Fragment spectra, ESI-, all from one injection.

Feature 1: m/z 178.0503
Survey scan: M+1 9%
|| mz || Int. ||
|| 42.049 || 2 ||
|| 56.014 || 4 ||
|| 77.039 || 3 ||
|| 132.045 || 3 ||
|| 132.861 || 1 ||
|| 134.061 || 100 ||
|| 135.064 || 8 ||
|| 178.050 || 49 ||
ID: Ion formula C9H8NO3-; adduct and structure open. Confidence 1.00. tR 613 s. Energy setting: 35.
Peaks: 134.061 C8H8NO-; 178.050 precursor

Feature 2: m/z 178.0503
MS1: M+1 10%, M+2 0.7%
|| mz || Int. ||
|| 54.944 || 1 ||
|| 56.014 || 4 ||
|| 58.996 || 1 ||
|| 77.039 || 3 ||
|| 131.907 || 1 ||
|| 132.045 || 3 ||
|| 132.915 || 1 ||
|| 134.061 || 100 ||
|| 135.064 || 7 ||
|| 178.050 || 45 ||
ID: Ion formula C9H8NO3-; adduct and structure open. Confidence 1.00. tR 614 s. Energy setting: 35.
Peaks: 134.061 C8H8NO-; 178.050 precursor

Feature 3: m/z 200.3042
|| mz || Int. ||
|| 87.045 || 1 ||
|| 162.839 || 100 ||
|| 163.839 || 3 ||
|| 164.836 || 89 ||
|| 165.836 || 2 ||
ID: No annotation. tR 615 s. Energy setting: 35.

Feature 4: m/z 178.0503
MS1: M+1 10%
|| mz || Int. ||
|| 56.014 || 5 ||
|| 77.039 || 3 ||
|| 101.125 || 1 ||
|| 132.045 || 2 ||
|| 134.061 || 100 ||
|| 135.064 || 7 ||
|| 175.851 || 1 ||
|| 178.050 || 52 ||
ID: Ion formula C9H8NO3-; adduct and structure open. Confidence 1.00. tR 615 s. Energy setting: 35.
Peaks: 56.014 C2H2NO-; 134.061 C8H8NO-; 178.050 precursor

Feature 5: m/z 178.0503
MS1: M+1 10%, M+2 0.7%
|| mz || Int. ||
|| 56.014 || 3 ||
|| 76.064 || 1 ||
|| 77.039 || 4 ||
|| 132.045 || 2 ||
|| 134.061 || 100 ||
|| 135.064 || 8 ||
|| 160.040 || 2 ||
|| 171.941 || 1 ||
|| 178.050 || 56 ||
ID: Ion formula C9H8NO3-; adduct and structure open. Confidence 1.00. tR 616 s. Energy setting: 35.
Peaks: 134.061 C8H8NO-; 178.050 precursor

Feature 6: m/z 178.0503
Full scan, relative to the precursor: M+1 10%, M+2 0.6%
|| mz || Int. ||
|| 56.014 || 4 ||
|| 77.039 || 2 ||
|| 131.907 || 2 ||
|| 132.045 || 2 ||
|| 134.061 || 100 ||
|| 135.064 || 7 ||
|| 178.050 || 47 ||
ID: Ion formula C9H8NO3-; adduct and structure open. Confidence 1.00. tR 617 s. Energy setting: 35.
Peaks: 56.014 C2H2NO-; 134.061 C8H8NO-; 178.050 precursor

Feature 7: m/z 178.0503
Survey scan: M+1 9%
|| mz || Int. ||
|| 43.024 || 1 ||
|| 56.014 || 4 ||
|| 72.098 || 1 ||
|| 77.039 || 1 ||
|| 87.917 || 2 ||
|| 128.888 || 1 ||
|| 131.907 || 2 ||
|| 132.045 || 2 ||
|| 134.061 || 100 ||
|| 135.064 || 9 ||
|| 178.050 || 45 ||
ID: Ion formula C9H8NO3-; adduct and structure open. Confidence 1.00. tR 618 s. Energy setting: 35.
Peaks: 56.014 C2H2NO-; 134.061 C8H8NO-; 178.050 precursor

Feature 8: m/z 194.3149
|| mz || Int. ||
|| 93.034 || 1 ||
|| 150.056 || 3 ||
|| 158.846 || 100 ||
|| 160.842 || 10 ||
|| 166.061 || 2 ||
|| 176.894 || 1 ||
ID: No annotation. tR 618 s. Energy setting: 35.

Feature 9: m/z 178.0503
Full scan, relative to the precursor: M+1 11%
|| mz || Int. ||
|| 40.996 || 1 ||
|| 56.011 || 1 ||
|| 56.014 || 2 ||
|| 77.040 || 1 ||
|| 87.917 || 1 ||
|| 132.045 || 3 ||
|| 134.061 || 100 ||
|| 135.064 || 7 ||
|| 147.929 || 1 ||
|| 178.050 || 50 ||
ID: Ion formula C9H8NO3-; adduct and structure open. Confidence 1.00. tR 619 s. Energy setting: 35.
Peaks: 134.061 C8H8NO-; 178.050 precursor

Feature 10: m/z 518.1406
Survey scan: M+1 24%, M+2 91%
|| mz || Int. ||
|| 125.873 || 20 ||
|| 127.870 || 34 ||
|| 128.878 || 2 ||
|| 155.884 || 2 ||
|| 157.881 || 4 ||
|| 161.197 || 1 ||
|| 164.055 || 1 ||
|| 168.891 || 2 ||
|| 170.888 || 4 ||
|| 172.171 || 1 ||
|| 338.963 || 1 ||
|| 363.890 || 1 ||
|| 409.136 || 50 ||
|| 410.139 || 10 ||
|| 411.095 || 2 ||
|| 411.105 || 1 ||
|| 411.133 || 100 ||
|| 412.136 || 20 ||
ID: Unknown. tR 620 s. Energy setting: 35.

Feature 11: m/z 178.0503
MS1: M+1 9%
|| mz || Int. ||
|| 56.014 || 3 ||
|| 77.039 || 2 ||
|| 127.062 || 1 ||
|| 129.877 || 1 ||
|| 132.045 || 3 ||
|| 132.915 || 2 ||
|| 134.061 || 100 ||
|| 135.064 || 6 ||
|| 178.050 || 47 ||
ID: Ion formula C9H8NO3-; adduct and structure open. Confidence 1.00. tR 620 s. Energy setting: 35.
Peaks: 134.061 C8H8NO-; 178.050 precursor

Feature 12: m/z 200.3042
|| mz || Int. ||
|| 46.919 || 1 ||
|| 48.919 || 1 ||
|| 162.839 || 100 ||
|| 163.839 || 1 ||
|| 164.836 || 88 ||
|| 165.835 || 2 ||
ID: Unassigned. tR 621 s. Energy setting: 35.

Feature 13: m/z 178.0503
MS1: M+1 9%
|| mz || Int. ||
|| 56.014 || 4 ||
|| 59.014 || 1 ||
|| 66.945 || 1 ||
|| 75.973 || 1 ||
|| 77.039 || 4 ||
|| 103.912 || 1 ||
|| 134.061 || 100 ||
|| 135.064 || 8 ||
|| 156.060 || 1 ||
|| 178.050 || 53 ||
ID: Ion formula C9H8NO3-; adduct and structure open. Confidence 1.00. tR 621 s. Energy setting: 35.
Peaks: 56.014 C2H2NO-; 134.061 C8H8NO-; 178.050 precursor

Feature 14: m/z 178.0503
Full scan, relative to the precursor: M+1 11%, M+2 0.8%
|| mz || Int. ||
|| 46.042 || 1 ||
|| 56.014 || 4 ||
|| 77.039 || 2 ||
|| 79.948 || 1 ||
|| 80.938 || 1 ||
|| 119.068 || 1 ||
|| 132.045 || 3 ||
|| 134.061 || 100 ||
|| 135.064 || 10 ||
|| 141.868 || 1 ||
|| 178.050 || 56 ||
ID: Ion formula C9H8NO3-; adduct and structure open. Confidence 1.00. tR 622 s. Energy setting: 35.
Peaks: 134.061 C8H8NO-; 178.050 precursor

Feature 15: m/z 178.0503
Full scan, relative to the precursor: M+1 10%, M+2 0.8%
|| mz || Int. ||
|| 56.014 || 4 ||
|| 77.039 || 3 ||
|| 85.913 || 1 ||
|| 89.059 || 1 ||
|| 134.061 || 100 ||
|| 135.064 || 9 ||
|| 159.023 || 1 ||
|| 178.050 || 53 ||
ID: Ion formula C9H8NO3-; adduct and structure open. Confidence 1.00. tR 623 s. Energy setting: 35.
Peaks: 134.061 C8H8NO-; 178.050 precursor

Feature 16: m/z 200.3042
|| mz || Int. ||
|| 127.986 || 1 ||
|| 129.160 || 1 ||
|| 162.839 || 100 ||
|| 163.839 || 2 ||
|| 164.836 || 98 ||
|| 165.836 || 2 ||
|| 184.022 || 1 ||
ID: Unknown. tR 624 s. Energy setting: 35.

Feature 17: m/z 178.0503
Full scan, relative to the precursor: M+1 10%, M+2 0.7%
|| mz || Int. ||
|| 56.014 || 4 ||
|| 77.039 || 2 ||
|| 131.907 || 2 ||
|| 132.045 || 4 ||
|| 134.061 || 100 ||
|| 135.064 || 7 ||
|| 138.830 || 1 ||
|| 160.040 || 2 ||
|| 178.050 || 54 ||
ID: Ion formula C9H8NO3-; adduct and structure open. Confidence 1.00. tR 624 s. Energy setting: 35.
Peaks: 56.014 C2H2NO-; 132.045 C8H6NO-; 134.061 C8H8NO-; 178.050 precursor

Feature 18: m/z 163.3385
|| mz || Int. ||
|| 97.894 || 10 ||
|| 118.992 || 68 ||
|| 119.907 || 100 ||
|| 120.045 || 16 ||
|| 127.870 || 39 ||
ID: Unknown. tR 624 s. Energy setting: 35.

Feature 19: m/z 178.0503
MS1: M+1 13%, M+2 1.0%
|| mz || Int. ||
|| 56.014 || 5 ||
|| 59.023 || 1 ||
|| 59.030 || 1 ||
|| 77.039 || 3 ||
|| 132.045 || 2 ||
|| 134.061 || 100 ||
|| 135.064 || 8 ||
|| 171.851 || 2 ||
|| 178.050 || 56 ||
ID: Ion formula C9H8NO3-; adduct and structure open. Confidence 1.00. tR 625 s. Energy setting: 35.
Peaks: 56.014 C2H2NO-; 134.061 C8H8NO-; 178.050 precursor

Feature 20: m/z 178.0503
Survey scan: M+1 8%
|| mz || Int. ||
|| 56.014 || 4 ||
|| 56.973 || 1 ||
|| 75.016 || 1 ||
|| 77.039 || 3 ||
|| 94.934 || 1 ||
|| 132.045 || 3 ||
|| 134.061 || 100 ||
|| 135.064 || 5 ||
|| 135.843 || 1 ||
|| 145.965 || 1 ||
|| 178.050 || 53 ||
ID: Ion formula C9H8NO3-; adduct and structure open. Confidence 1.00. tR 626 s. Energy setting: 35.
Peaks: 134.061 C8H8NO-; 178.050 precursor

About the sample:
Acquired on: Thermo Orbitrap Exploris 480
Run type: pooled QC
This injection: material: Urine; chromatography: Reversed phase; ACQUITY UPLC HSS C18 (100 x 2.1mm,1.8um); sample source: Solvent Mixture
Data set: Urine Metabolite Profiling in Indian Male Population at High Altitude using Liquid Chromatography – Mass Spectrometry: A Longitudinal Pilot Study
